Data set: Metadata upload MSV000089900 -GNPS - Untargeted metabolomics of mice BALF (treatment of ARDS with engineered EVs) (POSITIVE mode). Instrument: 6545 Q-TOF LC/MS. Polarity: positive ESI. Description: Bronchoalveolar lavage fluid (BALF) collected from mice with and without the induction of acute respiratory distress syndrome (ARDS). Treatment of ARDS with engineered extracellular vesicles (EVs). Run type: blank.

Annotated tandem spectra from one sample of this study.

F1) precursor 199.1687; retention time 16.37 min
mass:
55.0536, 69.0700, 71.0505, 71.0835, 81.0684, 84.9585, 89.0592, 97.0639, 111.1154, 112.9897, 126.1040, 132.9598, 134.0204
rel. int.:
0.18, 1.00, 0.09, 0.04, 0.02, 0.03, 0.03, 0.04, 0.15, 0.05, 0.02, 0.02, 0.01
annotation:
C4H7+, C5H9+, C4H7O+, -, -, -, -, -, C8H15+ loss of C4H8O2, -, -, -, -
What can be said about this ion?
Composition C12H23O2+; not identified further.
Structure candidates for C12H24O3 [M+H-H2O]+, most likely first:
CC(C)C(=O)OCC(C)(C)C(O)C(C)C: 0.10
other: 0.90

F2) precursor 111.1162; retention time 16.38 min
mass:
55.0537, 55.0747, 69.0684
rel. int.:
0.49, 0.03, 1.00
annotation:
C4H7+ loss of C4H8, -, C5H9+ loss of C3H6
Annotation?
Composition C8H15+; not identified further. Possibly formed in the source.

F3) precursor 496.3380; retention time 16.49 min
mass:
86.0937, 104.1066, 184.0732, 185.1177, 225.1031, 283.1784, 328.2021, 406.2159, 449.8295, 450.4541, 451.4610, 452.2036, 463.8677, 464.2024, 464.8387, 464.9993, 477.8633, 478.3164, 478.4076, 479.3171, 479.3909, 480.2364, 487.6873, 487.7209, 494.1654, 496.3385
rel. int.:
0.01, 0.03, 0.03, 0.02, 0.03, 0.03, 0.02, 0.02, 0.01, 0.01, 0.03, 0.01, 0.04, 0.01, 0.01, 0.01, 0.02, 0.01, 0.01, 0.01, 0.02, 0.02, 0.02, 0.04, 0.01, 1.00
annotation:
-, C5H14NO+, C5H15NO4P+, C10H17O3+, -, -, -, -, -, -, -, -, -, -, -, -, -, -, -, C24H48O7P+ loss of NH3, -, -, -, -, -, C24H51NO7P+ precursor
What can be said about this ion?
Fragments are those of a lysophosphatidylcholine. Mass fits LPC 16:0, C24H50NO7P, as [M+H]+.

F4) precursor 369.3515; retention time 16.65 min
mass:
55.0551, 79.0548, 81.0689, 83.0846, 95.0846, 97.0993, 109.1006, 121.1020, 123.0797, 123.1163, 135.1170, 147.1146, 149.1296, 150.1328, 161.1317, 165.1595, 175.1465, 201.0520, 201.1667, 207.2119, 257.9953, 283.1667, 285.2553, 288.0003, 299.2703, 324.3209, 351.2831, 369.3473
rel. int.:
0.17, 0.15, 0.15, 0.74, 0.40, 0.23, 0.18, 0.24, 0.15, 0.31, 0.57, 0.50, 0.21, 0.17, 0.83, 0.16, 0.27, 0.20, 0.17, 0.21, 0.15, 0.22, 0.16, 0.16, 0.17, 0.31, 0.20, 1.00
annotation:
C4H7+, C6H7+, C6H9+, C6H11+, C7H11+, C7H13+, C8H13+, C9H13+, -, C9H15+, C10H15+, -, -, -, C12H17+, -, C13H19+, -, -, C15H27+, -, -, C21H33+ loss of C6H12, -, C22H35+ loss of C5H10, -, -, C27H45+ precursor
Identity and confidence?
Composition C27H45+; not identified further. Likely class: Steroids and steroid derivatives.

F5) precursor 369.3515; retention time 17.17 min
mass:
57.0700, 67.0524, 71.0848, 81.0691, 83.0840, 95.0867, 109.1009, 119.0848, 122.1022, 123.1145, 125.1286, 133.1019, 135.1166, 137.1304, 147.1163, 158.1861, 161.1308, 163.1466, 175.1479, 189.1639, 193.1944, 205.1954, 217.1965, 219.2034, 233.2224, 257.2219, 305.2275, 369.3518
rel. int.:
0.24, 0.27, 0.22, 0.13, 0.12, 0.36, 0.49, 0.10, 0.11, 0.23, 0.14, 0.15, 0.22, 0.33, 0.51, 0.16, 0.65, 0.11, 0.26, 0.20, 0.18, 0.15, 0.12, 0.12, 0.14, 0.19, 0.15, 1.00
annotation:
C4H9+, C5H7+, C5H11+, C6H9+, C6H11+, C7H11+, C8H13+, C9H11+, -, -, -, C10H13+, C10H15+, -, C11H15+, -, C12H17+, C12H19+, C13H19+, C14H21+, C14H25+, C15H25+, C16H25+, -, -, -, -, C27H45+ precursor
Identity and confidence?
Composition C27H45+; not identified further.

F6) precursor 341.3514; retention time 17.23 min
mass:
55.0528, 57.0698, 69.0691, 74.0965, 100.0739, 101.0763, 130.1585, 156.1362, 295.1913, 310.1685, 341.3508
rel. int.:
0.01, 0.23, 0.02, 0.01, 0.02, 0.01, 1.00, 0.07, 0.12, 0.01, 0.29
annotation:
-, C4H9+, -, -, -, -, C8H20N+, -, -, -, C21H45N2O+ precursor
Annotation?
Ion C21H45N2O+, likely [M+H]+ of C21H44N2O; structure open.
Structure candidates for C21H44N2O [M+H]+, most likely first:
1,1-dibutyl-3-dodecylurea, CCCCCCCCCCCCNC(=O)N(CCCC)CCCC: 0.48
other: 0.52

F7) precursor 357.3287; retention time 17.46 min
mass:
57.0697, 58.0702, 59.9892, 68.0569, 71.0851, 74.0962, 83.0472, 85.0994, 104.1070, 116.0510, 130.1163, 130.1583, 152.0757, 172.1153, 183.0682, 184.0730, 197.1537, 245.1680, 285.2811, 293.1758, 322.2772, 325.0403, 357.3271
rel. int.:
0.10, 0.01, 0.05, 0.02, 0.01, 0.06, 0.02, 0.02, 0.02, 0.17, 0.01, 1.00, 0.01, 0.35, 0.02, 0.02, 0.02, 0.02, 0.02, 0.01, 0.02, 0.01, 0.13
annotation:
C4H9+, -, CH2NS+, -, -, C4H12N+, -, -, -, -, -, C8H20N+, -, C9H18NS+, -, -, -, -, -, -, -, -, C21H45N2S+ precursor
Best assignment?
Ion C21H45N2S+, likely [M+H]+ of C21H44N2S; structure open. Likely class: Thioureas.
Structure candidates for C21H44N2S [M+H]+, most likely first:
CCCCCCCCCCCCNC(=S)N(CCCC)CCCC (in silico): 0.22
other: 0.78

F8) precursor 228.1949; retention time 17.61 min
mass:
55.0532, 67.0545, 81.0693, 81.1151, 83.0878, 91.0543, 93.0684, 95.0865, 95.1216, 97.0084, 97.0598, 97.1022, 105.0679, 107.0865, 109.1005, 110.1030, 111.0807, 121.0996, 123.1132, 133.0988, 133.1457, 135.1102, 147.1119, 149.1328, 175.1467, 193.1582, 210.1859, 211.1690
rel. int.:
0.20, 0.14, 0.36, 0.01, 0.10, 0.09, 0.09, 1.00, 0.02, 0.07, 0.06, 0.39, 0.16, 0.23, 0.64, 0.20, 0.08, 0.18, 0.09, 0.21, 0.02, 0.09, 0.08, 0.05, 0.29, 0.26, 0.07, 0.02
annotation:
C4H7+, C5H7+, C6H9+, -, -, C7H7+, C7H9+, C7H11+, -, -, -, C7H13+, -, C8H11+, C8H13+, -, C7H11O+, C9H13+, -, -, -, -, -, C11H17+ loss of C2H9NO2, C13H19+ loss of 2 H2O + NH3, C13H21O+ loss of H2O + NH3, C13H24NO+ loss of H2O, -
Which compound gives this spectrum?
Composition C13H26NO2+; not identified further.
